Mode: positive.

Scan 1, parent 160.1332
peak 41.039 I=12 = C3H5+ (loss of C5H13NO2)
peak 55.020 I=15
peak 55.054 I=44 = C4H7+ (loss of C4H11NO2)
peak 59.049 I=14 = C3H7O+ (loss of C5H11NO)
peak 60.081 I=70 = C3H10N+ (loss of C5H8O2)
peak 67.044 I=17
peak 83.049 I=74 = C5H7O+ (loss of C3H11NO)
peak 91.052 I=12
peak 101.061 I=100 = C5H9O2+ (loss of C3H9N)
peak 115.056 I=35
peak 132.078 I=20
peak 133.080 I=24
peak 143.048 I=18
peak 160.133 I=28 = C8H18NO2+ (precursor)
Result: The ion is C8H18NO2+. RT = 613 s

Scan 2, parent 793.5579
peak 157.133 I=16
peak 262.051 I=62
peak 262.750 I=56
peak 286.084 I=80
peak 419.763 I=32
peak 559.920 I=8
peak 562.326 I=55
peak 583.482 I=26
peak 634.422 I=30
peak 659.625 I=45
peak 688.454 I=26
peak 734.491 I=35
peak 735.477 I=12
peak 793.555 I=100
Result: No confident match or formula. RT = 623 s

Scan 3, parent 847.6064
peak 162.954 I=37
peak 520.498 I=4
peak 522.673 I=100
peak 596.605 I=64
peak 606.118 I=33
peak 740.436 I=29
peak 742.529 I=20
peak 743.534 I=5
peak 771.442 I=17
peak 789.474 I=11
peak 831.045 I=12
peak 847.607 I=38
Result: Not annotated. RT = 648 s

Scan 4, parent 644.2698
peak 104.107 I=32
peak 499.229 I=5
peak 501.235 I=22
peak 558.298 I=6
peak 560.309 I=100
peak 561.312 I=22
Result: No confident match or formula. RT = 657 s

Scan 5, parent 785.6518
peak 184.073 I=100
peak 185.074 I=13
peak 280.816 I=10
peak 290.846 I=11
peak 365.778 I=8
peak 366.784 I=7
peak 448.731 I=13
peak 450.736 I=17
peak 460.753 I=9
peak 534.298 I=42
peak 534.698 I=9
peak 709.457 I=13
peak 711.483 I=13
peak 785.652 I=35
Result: Level 3: SM 40:2;O2 | C45H89N2O6P | [M+H]+. Sum composition; the individual chains are not resolved. RT = 661 s

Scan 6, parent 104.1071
peak 45.034 I=34 = C2H5O+ (loss of C3H9N)
peak 58.035 I=6
peak 60.081 I=100 = C3H10N+ (loss of C2H4O)
peak 104.106 I=66 = C5H14NO+ (precursor)
Result: The ion is C5H14NO+. Likely class: Organonitrogen compounds. RT = 1031 s

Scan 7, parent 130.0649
peak 41.038 I=22 = C3H5+ (loss of C6H3N)
peak 57.035 I=21
peak 74.098 I=19
peak 77.036 I=9
peak 101.042 I=8
peak 103.053 I=100 = C8H7+ (loss of HCN)
peak 130.066 I=75 = C9H8N+ (precursor)
Result: The ion is C9H8N+. RT = 1134 s

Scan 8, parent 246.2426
peak 57.070 I=20 = C4H9+ (loss of C10H23NO2)
peak 88.075 I=14
peak 102.089 I=3
peak 106.086 I=27
peak 174.050 I=11
peak 228.232 I=30 = C14H30NO+ (loss of H2O)
peak 246.244 I=100 = C14H32NO2+ (precursor)
Result: The ion is C14H32NO2+. RT = 1178 s

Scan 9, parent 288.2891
peak 43.054 I=7 = C3H7+
peak 57.069 I=11 = C4H9+
peak 70.065 I=10
peak 71.085 I=26 = C5H11+
peak 85.099 I=4
peak 88.077 I=8
peak 106.085 I=5
peak 116.071 I=7
peak 124.086 I=6
peak 176.100 I=2
peak 227.202 I=2
peak 245.092 I=4
peak 246.127 I=7
peak 288.290 I=100 = C17H38NO2+ (precursor)
Result: The ion is C17H38NO2+. Likely class: Fatty Acyls. RT = 1256 s

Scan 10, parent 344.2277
peak 45.033 I=38 = C2H5O+
peak 45.045 I=29
peak 58.065 I=15
peak 89.060 I=100 = C4H9O2+ (*CCOCCO)
peak 98.059 I=11
peak 133.085 I=46 = C6H13O3+ (*CCOCCOCCO)
peak 133.900 I=5
peak 177.112 I=8 = C8H17O4+ (*CCOCCOCCOCCO)
peak 240.227 I=9
peak 271.112 I=5
peak 272.262 I=6
peak 283.178 I=10
Result: C14H30O8, seen as [M+NH4]+; assigned to heptaethylene glycol, OCCOCCOCCOCCOCCOCCOCCO. Likely class: Organooxygen compounds. RT = 1784 s.
Ranked candidates for C14H30O8 [M+NH4]+: heptaethylene glycol, OCCOCCOCCOCCOCCOCCOCCO, p=94%; none of these, p=6%

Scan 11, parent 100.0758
peak 44.050 I=100 = C2H6N+ (loss of C3H4O)
peak 55.053 I=6 = C4H7+ (loss of CH3NO)
peak 58.028 I=10 = C2H4NO+ (loss of C3H6)
peak 69.032 I=7
peak 72.080 I=14 = C4H10N+ (loss of CO)
peak 100.075 I=30 = C5H10NO+ (precursor)
Result: Ion C5H10NO+, likely [M+H]+ of C5H9NO; structure open. RT = 2124 s

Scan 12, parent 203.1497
peak 46.065 I=46 = C2H8N+ (loss of C6H11N3O2)
peak 70.065 I=100 = C4H8N+ (loss of C4H11N3O2)
peak 71.059 I=12 = C3H7N2+ (loss of C5H12N2O2)
peak 88.085 I=32
peak 90.090 I=17
peak 105.034 I=23
peak 115.088 I=9
peak 116.069 I=50
peak 128.105 I=32
peak 129.070 I=38
peak 130.084 I=14
peak 158.087 I=5
peak 158.130 I=18
Result: Ion C8H19N4O2+, likely [M+H]+ of C8H18N4O2; structure open. Likely class: Carboxylic acids and derivatives. RT = 2397 s

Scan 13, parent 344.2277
peak 45.032 I=15 = C2H5O+
peak 45.045 I=33
peak 87.043 I=5 = C4H7O2+
peak 89.060 I=100 = C4H9O2+ (*CCOCCO)
peak 91.074 I=11 = C4H11O2+ (*CCOCCO)
peak 133.086 I=27 = C6H13O3+ (*CCOCCOCCO)
peak 150.048 I=7
peak 177.113 I=11 = C8H17O4+ (*CCOCCOCCOCCO)
peak 211.118 I=6 = C8H19O6+ (loss of C6H15NO2)
peak 220.166 I=5
peak 221.137 I=12
peak 227.209 I=6
peak 251.101 I=11
peak 287.899 I=10
Result: C14H30O8, seen as [M+NH4]+; assigned to heptaethylene glycol, OCCOCCOCCOCCOCCOCCOCCO. Likely class: Organooxygen compounds. RT = 2488 s.
Ranked candidates for C14H30O8 [M+NH4]+: heptaethylene glycol, OCCOCCOCCOCCOCCOCCOCCO, p=92%; none of these, p=8%

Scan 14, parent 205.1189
peak 70.063 I=11
peak 72.081 I=100 = C4H10N+ (loss of C4H7NO4)
peak 88.075 I=15 = C4H10NO+ (loss of C4H7NO3)
peak 102.054 I=31 = C4H8NO2+ (loss of C4H9NO2)
peak 116.071 I=47 = C5H10NO2+ (loss of C3H7NO2)
peak 148.090 I=9
peak 160.076 I=20
peak 163.084 I=5
peak 165.042 I=5
Result: Ion C8H17N2O4+, likely [M+H]+ of C8H16N2O4; structure open. Likely class: Carboxylic acids and derivatives. RT = 2519 s

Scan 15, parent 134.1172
peak 46.029 I=12 = CH4NO+ (loss of C5H12O)
peak 64.926 I=50
peak 70.027 I=8
peak 73.936 I=12
peak 74.022 I=13
peak 78.001 I=5
peak 80.048 I=6
peak 84.024 I=13
peak 86.096 I=100 = C5H12N+ (loss of CH4O2)
peak 107.057 I=12
Result: Ion C6H16NO2+, likely [M+H]+ of C6H15NO2; structure open. RT = 2547 s

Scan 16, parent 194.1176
peak 58.064 I=19
peak 68.058 I=15
peak 68.999 I=20
peak 69.045 I=7
peak 107.048 I=100 = C7H7O+ (loss of C4H9NO)
peak 134.094 I=33
peak 135.044 I=49 = C8H7O2+ (loss of C3H9N)
peak 135.091 I=5
peak 144.993 I=4
peak 176.105 I=10
peak 194.115 I=32
Result: The ion is C11H16NO2+. RT = 2574 s

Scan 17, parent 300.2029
peak 45.034 I=100 = C2H5O+
peak 60.081 I=21
peak 71.084 I=12
peak 83.057 I=14
peak 89.059 I=43 = C4H9O2+
peak 95.086 I=7 = C7H11+
peak 111.045 I=13 = C6H7O2+ (loss of C6H23NO5)
peak 133.087 I=27
peak 164.873 I=16
peak 179.103 I=10
peak 190.094 I=10
peak 210.183 I=18
peak 257.030 I=4
peak 283.177 I=18
Result: The ion is C12H30NO7+. RT = 2737 s

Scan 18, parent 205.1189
peak 70.066 I=10 = C4H8N+ (loss of C4H9NO4)
peak 72.081 I=100 = C4H10N+ (loss of C4H7NO4)
peak 116.066 I=5
peak 164.079 I=8
Result: Ion C8H17N2O4+, likely [M+H]+ of C8H16N2O4; structure open. Likely class: Carboxylic acids and derivatives. RT = 2778 s

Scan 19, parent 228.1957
peak 43.055 I=33 = C3H7+ (loss of C10H19NO2)
peak 67.053 I=20 = C5H7+ (loss of C8H19NO2)
peak 69.071 I=43 = C5H9+ (loss of C8H17NO2)
peak 81.070 I=34 = C6H9+ (loss of C7H17NO2)
peak 83.085 I=16 = C6H11+ (loss of C7H15NO2)
peak 95.086 I=100 = C7H11+ (loss of C6H15NO2)
peak 97.084 I=7
peak 115.072 I=34
peak 123.116 I=26 = C9H15+ (loss of C4H11NO2)
peak 126.124 I=8
peak 138.023 I=32
peak 212.070 I=7
Result: The ion is C13H26NO2+. RT = 2891 s

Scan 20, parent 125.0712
peak 41.038 I=6 = C3H5+ (loss of C3H4N2O)
peak 42.034 I=100 = C2H4N+ (loss of C4H5NO)
peak 58.066 I=14 = C3H8N+ (loss of C3HNO)
peak 67.014 I=7
peak 68.982 I=25
peak 80.048 I=4
peak 83.050 I=8 = C5H7O+ (loss of CH2N2)
peak 84.043 I=20 = C4H6NO+ (loss of C2H3N)
peak 95.061 I=7 = C5H7N2+ (loss of CH2O)
peak 107.059 I=22 = C6H7N2+ (loss of H2O)
peak 108.063 I=7
peak 110.083 I=33
peak 125.067 I=11
Result: Ion C6H9N2O+, likely [M+H]+ of C6H8N2O; structure open. RT = 3792 s.
Ranked candidates for C6H8N2O [M+H]+: 5-Methyl-2-pyrazinemethanol, Cc1cnc(CO)cn1, p=4%; 2,4-dimethyl-1H-pyrimidin-6-one, Cc1cc(=O)[nH]c(C)n1, p=4%; 1H-1,4-diazepin-2-ylmethanol, OCC1=CN=CC=CN1, p=3%; none of these, p=89%

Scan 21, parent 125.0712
peak 42.034 I=100 = C2H4N+ (loss of C4H5NO)
peak 56.050 I=5 = C3H6N+ (loss of C3H3NO)
peak 97.062 I=8
Result: Ion C6H9N2O+, likely [M+H]+ of C6H8N2O; structure open. RT = 4639 s

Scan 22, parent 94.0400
peak 40.018 I=36 = C2H2N+ (loss of C2H2N2)
peak 43.029 I=4
peak 52.018 I=22 = C3H2N+ (loss of CH2N2)
peak 67.029 I=100 = C3H3N2+ (loss of HCN)
peak 94.040 I=65 = C4H4N3+ (precursor)
Result: Ion C4H4N3+, likely [M+H]+ of C4H3N3; structure open. RT = 4900 s.
Ranked candidates for C4H3N3 [M+H]+: 1H-imidazole-5-carbonitrile, N#Cc1cnc[nH]1, p=8%; 2-(aminomethylidene)propanedinitrile, N#CC(C#N)=CN, p=7%; none of these, p=85%

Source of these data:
Organism: Homo sapiens
MS platform: 6545 Q-TOF LC/MS
Dose: 10 uL injection
Study: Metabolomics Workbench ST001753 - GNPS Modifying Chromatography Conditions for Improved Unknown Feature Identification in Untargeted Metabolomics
